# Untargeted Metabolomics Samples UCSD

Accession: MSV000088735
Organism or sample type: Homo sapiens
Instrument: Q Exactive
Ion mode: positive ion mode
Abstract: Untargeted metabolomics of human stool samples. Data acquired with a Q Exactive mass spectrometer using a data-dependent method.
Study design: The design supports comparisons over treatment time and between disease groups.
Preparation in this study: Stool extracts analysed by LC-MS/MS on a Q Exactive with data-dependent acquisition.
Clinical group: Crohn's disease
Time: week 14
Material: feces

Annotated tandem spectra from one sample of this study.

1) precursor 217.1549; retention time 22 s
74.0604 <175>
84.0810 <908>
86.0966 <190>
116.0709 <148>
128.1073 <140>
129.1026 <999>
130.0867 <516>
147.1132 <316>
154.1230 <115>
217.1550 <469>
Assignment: C10H20N2O3, [M+H]+: Lys-C4:0 or an isomer (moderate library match). CCCC(=O)NC(CCCCN)C(=O)O.
Peak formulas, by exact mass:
- 74.0604: C3H8NO+
- 84.0810: C5H10N+
- 86.0966: C5H12N+
- 116.0709: C5H10NO2+
- 129.1026: C6H13N2O+ (loss of C4H8O2)
- 130.0867: C6H12NO2+ (loss of C4H9NO)
- 147.1132: C6H15N2O2+ (loss of C4H6O)
- 154.1230: C9H16NO+ (loss of CH5NO2)
- 217.1550: precursor

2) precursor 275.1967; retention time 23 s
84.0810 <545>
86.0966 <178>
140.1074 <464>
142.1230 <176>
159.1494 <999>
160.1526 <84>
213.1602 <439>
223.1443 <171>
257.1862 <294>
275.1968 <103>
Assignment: C13H27N2O4+; most likely C13H26N2O4 as [M+H]+. No structure assigned.
Peak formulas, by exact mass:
- 84.0810: C5H10N+
- 86.0966: C5H12N+
- 140.1074: C8H14NO+
- 142.1230: C8H16NO+
- 159.1494: C8H19N2O+
- 213.1602: C11H21N2O2+ (loss of C2H6O2)
- 223.1443: C12H19N2O2+ (loss of CH8O2)
- 257.1862: C13H25N2O3+ (loss of H2O)
- 275.1968: precursor

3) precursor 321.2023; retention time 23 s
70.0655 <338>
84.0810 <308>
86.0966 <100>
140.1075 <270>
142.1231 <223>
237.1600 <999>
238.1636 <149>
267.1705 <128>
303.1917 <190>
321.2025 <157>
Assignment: C14H29N2O6+; most likely C14H28N2O6 as [M+H]+. No structure assigned.
Ranked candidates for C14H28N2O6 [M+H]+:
- CCC(=O)NCCCCCNCC(=O)C(O)C(O)C(O)CO (in silico), p=20%
- other, p=80%
Peak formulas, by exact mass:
- 70.0655: C4H8N+
- 84.0810: C5H10N+
- 86.0966: C5H12N+
- 140.1075: C8H14NO+
- 142.1231: C8H16NO+
- 237.1600: C13H21N2O2+ (loss of CH8O4)
- 267.1705: C14H23N2O3+ (loss of 3 H2O)
- 303.1917: C14H27N2O5+ (loss of H2O)
- 321.2025: precursor

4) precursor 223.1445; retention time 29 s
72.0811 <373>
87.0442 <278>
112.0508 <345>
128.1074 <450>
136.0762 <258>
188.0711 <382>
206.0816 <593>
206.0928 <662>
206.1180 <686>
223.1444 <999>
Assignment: Composition C12H19N2O2+; not identified further.
Peak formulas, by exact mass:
- 72.0811: C4H10N+
- 87.0442: C4H7O2+
- 128.1074: C7H14NO+ (loss of C5H5NO)
- 136.0762: C8H10NO+ (loss of C4H9NO)
- 206.1180: C12H16NO2+ (loss of NH3)
- 223.1444: precursor

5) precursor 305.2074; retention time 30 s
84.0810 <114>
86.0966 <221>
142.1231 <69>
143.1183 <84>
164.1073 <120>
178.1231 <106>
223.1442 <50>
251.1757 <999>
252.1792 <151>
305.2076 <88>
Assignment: Best ion formula, uncertain: C14H29N2O5+.
Peak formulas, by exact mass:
- 84.0810: C5H10N+
- 86.0966: C5H12N+
- 142.1231: C8H16NO+
- 143.1183: C7H15N2O+
- 164.1073: C10H14NO+
- 178.1231: C11H16NO+
- 223.1442: C12H19N2O2+ (loss of C2H10O3)
- 251.1757: C14H23N2O2+ (loss of 3 H2O)
- 305.2076: precursor

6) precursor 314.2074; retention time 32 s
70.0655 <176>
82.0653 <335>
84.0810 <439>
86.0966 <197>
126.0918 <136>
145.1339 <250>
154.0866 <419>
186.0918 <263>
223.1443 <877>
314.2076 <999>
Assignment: Best ion formula, uncertain: C15H28N3O4+.
Peak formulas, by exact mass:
- 70.0655: C4H8N+
- 82.0653: C5H8N+
- 84.0810: C5H10N+
- 86.0966: C5H12N+
- 126.0918: C7H12NO+
- 145.1339: C7H17N2O+
- 154.0866: C8H12NO2+
- 186.0918: C12H12NO+
- 223.1443: C12H19N2O2+ (loss of C3H9NO2)
- 314.2076: precursor

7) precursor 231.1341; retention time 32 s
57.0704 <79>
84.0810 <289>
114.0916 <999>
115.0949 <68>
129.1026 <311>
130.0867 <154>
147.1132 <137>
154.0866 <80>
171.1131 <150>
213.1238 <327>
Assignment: C10H19N2O4+; most likely C10H18N2O4 as [M+H]+. No structure assigned.
Ranked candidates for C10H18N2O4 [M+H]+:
- N,N'-Diacetyl-lysine, CC(=O)NCCCCC(NC(C)=O)C(=O)O, p=19%
- CC(=O)NCCCCNC(=O)CCC(=O)O (in silico), p=10%
- other, p=71%
Peak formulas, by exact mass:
- 57.0704: C4H9+
- 84.0810: C5H10N+
- 114.0916: C6H12NO+
- 129.1026: C6H13N2O+
- 130.0867: C6H12NO2+
- 147.1132: C6H15N2O2+ (loss of C4H4O2)
- 154.0866: C8H12NO2+ (loss of C2H7NO2)
- 171.1131: C8H15N2O2+ (loss of C2H4O2)
- 213.1238: C10H17N2O3+ (loss of H2O)

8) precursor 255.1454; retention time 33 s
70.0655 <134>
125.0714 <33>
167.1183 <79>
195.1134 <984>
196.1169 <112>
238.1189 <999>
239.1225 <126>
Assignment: C11H19N4O3+; most likely C11H18N4O3 as [M+H]+. No structure assigned.
Ranked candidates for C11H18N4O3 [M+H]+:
- NC(=O)NCCCC1NC(=O)C2CCCN2C1=O (in silico), p=20%
- other, p=80%
Peak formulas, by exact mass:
- 70.0655: C4H8N+
- 167.1183: C9H15N2O+ (loss of C2H4N2O2)
- 195.1134: C10H15N2O2+ (loss of CH4N2O)
- 238.1189: C11H16N3O3+ (loss of NH3)

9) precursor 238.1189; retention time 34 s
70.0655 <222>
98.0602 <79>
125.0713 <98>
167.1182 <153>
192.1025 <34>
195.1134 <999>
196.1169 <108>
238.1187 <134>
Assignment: Composition C11H16N3O3+; not identified further.
Peak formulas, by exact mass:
- 70.0655: C4H8N+
- 98.0602: C5H8NO+
- 125.0713: C6H9N2O+
- 167.1182: C9H15N2O+ (loss of C2HNO2)
- 195.1134: C10H15N2O2+ (loss of HNCO)
- 238.1187: precursor

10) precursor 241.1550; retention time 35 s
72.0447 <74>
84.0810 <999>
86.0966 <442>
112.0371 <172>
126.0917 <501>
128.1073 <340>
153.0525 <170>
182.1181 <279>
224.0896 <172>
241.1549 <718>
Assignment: Composition C12H21N2O3+; not identified further.
Peak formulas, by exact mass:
- 72.0447: C3H6NO+
- 84.0810: C5H10N+
- 86.0966: C5H12N+
- 126.0917: C7H12NO+
- 128.1073: C7H14NO+
- 182.1181: C10H16NO2+ (loss of C2H5NO)
- 241.1549: precursor

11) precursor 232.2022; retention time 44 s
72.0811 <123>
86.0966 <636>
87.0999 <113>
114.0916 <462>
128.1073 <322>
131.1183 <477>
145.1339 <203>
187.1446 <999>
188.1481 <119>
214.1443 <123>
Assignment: Composition C11H26N3O2+; not identified further.
Peak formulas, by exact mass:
- 72.0811: C4H10N+
- 86.0966: C5H12N+
- 114.0916: C6H12NO+
- 128.1073: C7H14NO+
- 131.1183: C6H15N2O+
- 145.1339: C7H17N2O+ (loss of C4H9NO)
- 187.1446: C9H19N2O2+ (loss of C2H7N)

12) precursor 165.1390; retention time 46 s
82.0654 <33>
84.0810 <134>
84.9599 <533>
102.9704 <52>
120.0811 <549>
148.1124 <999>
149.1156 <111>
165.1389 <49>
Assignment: Composition C10H17N2+; not identified further.
Ranked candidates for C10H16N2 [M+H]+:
- 2-(1-methylpyrrol-2-yl)piperidine, Cn1cccc1C1CCCCN1, p=14%
- other, p=86%
Peak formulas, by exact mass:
- 84.0810: C5H10N+ (loss of C5H7N)
- 120.0811: C8H10N+ (loss of C2H7N)
- 148.1124: C10H14N+ (loss of NH3)
- 165.1389: precursor

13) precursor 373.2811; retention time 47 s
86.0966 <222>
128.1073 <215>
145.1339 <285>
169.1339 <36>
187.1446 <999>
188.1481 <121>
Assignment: Composition C18H37N4O4+; not identified further. Likely class: Carboxylic acids and derivatives.
Peak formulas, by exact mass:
- 86.0966: C5H12N+
- 128.1073: C7H14NO+
- 145.1339: C7H17N2O+
- 187.1446: C9H19N2O2+

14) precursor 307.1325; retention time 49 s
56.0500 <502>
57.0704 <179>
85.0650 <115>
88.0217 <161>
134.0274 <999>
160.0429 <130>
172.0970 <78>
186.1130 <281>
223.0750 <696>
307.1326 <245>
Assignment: Level 3: C12H22N2O5S | [M+H]+ | O=C(O)C(N)CSCCC(NC(=O)CCCC)C(=O)O or isomer.
Peak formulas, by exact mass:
- 56.0500: C3H6N+
- 57.0704: C4H9+
- 85.0650: C5H9O+
- 88.0217: C3H6NS+
- 134.0274: C4H8NO2S+
- 160.0429: C6H10NO2S+
- 172.0970: C8H14NO3+
- 186.1130: C9H16NO3+
- 223.0750: C7H15N2O4S+ (loss of C5H8O)
- 307.1326: precursor

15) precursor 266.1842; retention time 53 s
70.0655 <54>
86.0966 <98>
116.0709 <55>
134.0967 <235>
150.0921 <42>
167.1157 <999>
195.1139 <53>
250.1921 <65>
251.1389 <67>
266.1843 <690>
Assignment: C12H25N3NaO2+; most likely C12H25N3O2 as [M+Na]+. No structure assigned. Another ion of the same compound would help confirm this.
Peak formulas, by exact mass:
- 70.0655: C4H8N+
- 86.0966: C5H12N+
- 116.0709: C5H10NO2+
- 134.0967: C9H12N+
- 150.0921: C9H12NO+
- 167.1157: C7H16N2NaO+ (loss of C5H9NO)
- 266.1843: precursor

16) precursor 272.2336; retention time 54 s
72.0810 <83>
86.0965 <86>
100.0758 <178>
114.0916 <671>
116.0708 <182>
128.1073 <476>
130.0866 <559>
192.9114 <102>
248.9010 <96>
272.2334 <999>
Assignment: Best ion formula, uncertain: C14H30N3O2+.
Peak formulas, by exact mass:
- 72.0810: C4H10N+
- 86.0965: C5H12N+
- 100.0758: C5H10NO+
- 114.0916: C6H12NO+
- 116.0708: C5H10NO2+
- 128.1073: C7H14NO+
- 130.0866: C6H12NO2+
- 272.2334: precursor

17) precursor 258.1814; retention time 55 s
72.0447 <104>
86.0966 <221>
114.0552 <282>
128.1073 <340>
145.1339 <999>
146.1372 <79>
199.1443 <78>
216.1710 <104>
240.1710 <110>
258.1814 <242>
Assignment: Level 3: related to the [M+H]+ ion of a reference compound, CCC(=O)NCCCCCNC(C)=O, with +C2H3NO (+57.0215 Da). (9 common, 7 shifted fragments) Formula C12H23N3O3, [M+H]+. Treat the relationship as a lead only.
Peak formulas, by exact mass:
- 72.0447: C3H6NO+
- 86.0966: C5H12N+
- 114.0552: C5H8NO2+
- 128.1073: C7H14NO+
- 145.1339: C7H17N2O+
- 199.1443: C10H19N2O2+ (loss of C2H5NO)
- 216.1710: C10H22N3O2+ (loss of C2H2O)
- 240.1710: C12H22N3O2+ (loss of H2O)
- 258.1814: precursor

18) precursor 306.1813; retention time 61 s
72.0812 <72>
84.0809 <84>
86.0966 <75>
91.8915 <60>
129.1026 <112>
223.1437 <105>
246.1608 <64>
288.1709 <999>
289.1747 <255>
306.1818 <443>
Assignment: C16H24N3O3+; most likely C16H23N3O3 as [M+H]+. No structure assigned.
Peak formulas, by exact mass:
- 72.0812: C4H10N+
- 84.0809: C5H10N+
- 86.0966: C5H12N+
- 129.1026: C6H13N2O+
- 223.1437: C12H19N2O2+ (loss of C4H5NO)
- 246.1608: C14H20N3O+ (loss of C2H4O2)
- 288.1709: C16H22N3O2+ (loss of H2O)
- 306.1818: precursor

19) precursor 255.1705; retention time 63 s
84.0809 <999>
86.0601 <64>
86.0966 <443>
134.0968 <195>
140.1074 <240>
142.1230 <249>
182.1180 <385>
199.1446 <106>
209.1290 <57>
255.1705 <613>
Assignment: Best ion formula, uncertain: C13H23N2O3+. Another ion of the same compound would help confirm this.
Peak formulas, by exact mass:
- 84.0809: C5H10N+
- 86.0601: C4H8NO+
- 86.0966: C5H12N+
- 134.0968: C9H12N+
- 140.1074: C8H14NO+
- 142.1230: C8H16NO+
- 182.1180: C10H16NO2+ (loss of C3H7NO)
- 199.1446: C10H19N2O2+ (loss of C3H4O)
- 209.1290: C11H17N2O2+ (loss of C2H6O)
- 255.1705: precursor

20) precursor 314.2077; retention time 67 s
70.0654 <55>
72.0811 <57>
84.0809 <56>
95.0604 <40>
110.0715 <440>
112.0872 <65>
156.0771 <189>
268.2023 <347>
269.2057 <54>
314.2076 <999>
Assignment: Composition C15H28N3O4+; not identified further.
Peak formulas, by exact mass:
- 70.0654: C4H8N+
- 72.0811: C4H10N+
- 84.0809: C5H10N+
- 95.0604: C5H7N2+
- 110.0715: C5H8N3+
- 112.0872: C5H10N3+
- 156.0771: C6H10N3O2+
- 268.2023: C14H26N3O2+ (loss of CH2O2)
- 314.2076: precursor

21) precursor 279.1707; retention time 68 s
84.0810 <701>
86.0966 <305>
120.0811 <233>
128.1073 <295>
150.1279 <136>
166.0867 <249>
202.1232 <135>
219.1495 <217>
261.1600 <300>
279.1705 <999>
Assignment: Composition C15H23N2O3+; not identified further.
Ranked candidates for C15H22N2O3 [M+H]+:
- N1-acetyl-N7-o-hydroxyphenylacetyl cadaverine, CC(=O)NCCCCCNC(=O)Cc1ccccc1O, p=16%
- CC(=O)NCCCCCNC(=O)C(O)c1ccccc1 (in silico), p=6%
- other, p=78%
Peak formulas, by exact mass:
- 84.0810: C5H10N+
- 86.0966: C5H12N+
- 120.0811: C8H10N+
- 128.1073: C7H14NO+
- 150.1279: C10H16N+
- 166.0867: C9H12NO2+
- 202.1232: C13H16NO+ (loss of C2H7NO2)
- 219.1495: C13H19N2O+ (loss of C2H4O2)
- 261.1600: C15H21N2O2+ (loss of H2O)
- 279.1705: precursor

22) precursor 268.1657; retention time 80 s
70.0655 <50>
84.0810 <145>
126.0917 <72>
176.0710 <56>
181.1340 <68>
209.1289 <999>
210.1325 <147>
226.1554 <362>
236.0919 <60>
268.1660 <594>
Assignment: C13H22N3O3+; most likely C13H21N3O3 as [M+H]+. No structure assigned. Likely class: Carboxylic acids and derivatives.
Ranked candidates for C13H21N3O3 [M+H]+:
- CC(=O)NCCCCC1NC(=O)C2CCCN2C1=O (in silico), p=21%
- other, p=79%
Peak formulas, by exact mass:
- 70.0655: C4H8N+
- 84.0810: C5H10N+
- 126.0917: C7H12NO+
- 176.0710: C10H10NO2+ (loss of C3H12N2O)
- 181.1340: C10H17N2O+ (loss of C3H5NO2)
- 209.1289: C11H17N2O2+ (loss of C2H5NO)
- 226.1554: C11H20N3O2+ (loss of C2H2O)
- 268.1660: precursor

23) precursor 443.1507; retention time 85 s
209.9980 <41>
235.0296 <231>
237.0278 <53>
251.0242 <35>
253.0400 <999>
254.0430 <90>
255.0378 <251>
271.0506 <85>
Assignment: Not annotated.

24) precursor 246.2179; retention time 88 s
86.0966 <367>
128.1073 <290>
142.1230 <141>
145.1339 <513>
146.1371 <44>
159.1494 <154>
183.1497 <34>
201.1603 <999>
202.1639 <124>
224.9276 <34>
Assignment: Composition C12H28N3O2+; not identified further. Likely class: Carboxylic acids and derivatives.
Peak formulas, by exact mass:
- 86.0966: C5H12N+
- 128.1073: C7H14NO+
- 142.1230: C8H16NO+
- 145.1339: C7H17N2O+
- 159.1494: C8H19N2O+ (loss of C4H9NO)
- 201.1603: C10H21N2O2+ (loss of C2H7N)

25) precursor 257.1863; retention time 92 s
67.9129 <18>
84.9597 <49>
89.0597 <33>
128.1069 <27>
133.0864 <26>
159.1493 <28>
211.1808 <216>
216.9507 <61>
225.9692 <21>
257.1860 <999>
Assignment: Composition C13H25N2O3+; not identified further.
Peak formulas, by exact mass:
- 128.1069: C7H14NO+
- 159.1493: C8H19N2O+ (loss of C5H6O2)
- 211.1808: C12H23N2O+ (loss of CH2O2)
- 257.1860: precursor

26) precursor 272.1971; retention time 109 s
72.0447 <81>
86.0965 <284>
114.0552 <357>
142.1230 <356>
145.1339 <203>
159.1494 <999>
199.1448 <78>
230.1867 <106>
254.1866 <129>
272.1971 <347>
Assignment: C13H26N3O3+; most likely C13H25N3O3 as [M+H]+. No structure assigned. Likely class: Carboxylic acids and derivatives.
Ranked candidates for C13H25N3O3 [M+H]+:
- CCC(=O)NCCCCCNC(=O)CCNC(C)=O (in silico), p=22%
- other, p=78%
Peak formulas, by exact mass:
- 72.0447: C3H6NO+
- 86.0965: C5H12N+
- 114.0552: C5H8NO2+
- 142.1230: C8H16NO+
- 145.1339: C7H17N2O+
- 159.1494: C8H19N2O+
- 199.1448: C10H19N2O2+ (loss of C3H7NO)
- 230.1867: C11H24N3O2+ (loss of C2H2O)
- 254.1866: C13H24N3O2+ (loss of H2O)
- 272.1971: precursor

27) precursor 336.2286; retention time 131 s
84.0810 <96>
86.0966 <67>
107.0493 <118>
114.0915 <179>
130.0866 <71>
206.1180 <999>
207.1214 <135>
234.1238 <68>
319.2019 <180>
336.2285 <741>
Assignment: C18H30N3O3+; most likely C18H29N3O3 as [M+H]+. No structure assigned. Likely class: Phenols.
Ranked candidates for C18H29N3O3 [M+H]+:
- CC(=O)NCCCCNCCCNC(=O)CCc1ccc(O)cc1 (in silico), p=20%
- other, p=80%
Peak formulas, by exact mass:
- 84.0810: C5H10N+
- 86.0966: C5H12N+
- 107.0493: C7H7O+
- 114.0915: C6H12NO+
- 130.0866: C6H12NO2+
- 206.1180: C12H16NO2+
- 234.1238: C12H16N3O2+
- 319.2019: C18H27N2O3+ (loss of NH3)
- 336.2285: precursor

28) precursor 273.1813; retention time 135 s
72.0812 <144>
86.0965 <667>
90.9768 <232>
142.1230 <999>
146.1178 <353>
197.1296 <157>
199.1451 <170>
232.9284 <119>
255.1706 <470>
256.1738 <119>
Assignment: C13H25N2O4+; most likely C13H24N2O4 as [M+H]+. No structure assigned. Likely class: Carboxylic acids and derivatives.
Peak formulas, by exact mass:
- 72.0812: C4H10N+
- 86.0965: C5H12N+
- 142.1230: C8H16NO+
- 146.1178: C7H16NO2+
- 197.1296: C10H17N2O2+ (loss of C3H8O2)
- 199.1451: C10H19N2O2+ (loss of C3H6O2)
- 255.1706: C13H23N2O3+ (loss of H2O)

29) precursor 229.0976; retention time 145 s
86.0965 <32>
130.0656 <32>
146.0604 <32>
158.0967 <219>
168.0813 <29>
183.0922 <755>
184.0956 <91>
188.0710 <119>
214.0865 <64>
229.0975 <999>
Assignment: Composition C13H13N2O2+; not identified further.
Peak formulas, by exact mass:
- 130.0656: C9H8N+ (loss of C4H5NO2)
- 146.0604: C9H8NO+ (loss of C4H5NO)
- 158.0967: C11H12N+ (loss of C2HNO2)
- 183.0922: C12H11N2+ (loss of CH2O2)
- 188.0710: C11H10NO2+ (loss of C2H3N)
- 229.0975: precursor

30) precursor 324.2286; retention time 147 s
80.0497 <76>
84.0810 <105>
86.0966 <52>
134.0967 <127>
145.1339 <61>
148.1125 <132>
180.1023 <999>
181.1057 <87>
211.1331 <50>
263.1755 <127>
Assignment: Composition C17H30N3O3+; not identified further.
Peak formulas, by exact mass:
- 80.0497: C5H6N+
- 84.0810: C5H10N+
- 86.0966: C5H12N+
- 134.0967: C9H12N+
- 145.1339: C7H17N2O+
- 148.1125: C10H14N+
- 180.1023: C10H14NO2+
- 211.1331: C12H19O3+
- 263.1755: C15H23N2O2+ (loss of C2H7NO)
